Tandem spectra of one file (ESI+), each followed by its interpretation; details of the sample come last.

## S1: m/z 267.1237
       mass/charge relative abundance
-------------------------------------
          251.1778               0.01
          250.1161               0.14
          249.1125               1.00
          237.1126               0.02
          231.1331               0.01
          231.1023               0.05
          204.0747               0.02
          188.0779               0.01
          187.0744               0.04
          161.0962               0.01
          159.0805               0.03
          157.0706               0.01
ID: Peaks explained: 249.1125 C14H17O4+, 231.1023 C14H15O3+. C14H19O5+; most likely C14H18O5 as [M+H]+. No structure assigned. (p = 0.97). Retention time: 2.9 min.

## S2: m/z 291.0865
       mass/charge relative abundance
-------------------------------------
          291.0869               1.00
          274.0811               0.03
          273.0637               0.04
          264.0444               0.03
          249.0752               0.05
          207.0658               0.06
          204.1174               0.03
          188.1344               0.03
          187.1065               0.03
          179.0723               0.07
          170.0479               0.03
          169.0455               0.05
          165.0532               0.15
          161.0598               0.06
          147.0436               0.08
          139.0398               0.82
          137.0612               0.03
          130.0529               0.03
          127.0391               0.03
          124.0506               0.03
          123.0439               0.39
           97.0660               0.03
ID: Formula C15H14O6, ion [M+H]+. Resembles epicatechin (c1c(O)cc2c(c1O)CC(O)C(c1ccc(O)c(O)c1)O2) but not peak for peak; possibly an isomer. The spectrum does not separate it from 3`,4,4`,5,7-Pentahydroxyflavan (Oc1cc(O)c2c(c1)OC(c1ccc(O)c(O)c1)CC2O). Retention time: 2.0 min.

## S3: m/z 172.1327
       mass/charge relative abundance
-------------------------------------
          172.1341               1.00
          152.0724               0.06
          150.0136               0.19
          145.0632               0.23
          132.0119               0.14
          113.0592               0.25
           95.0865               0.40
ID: Fragment formulas: 113.0592 C6H9O2+, 95.0865 C7H11+. Composition C9H18NO2+; not identified further. (p = 0.93). Retention time: 2.6 min.

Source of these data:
Source: Homo sapiens
Mass spectrometer: maXis
Preparation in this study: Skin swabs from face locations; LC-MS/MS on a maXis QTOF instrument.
Run details: time: day 14, 24 hours after use; treatment: Colgate facial cleanser; material: facial skin swab
Dataset: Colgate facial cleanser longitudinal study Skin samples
Tags: Facial cleanser, skin, temporal
MassIVE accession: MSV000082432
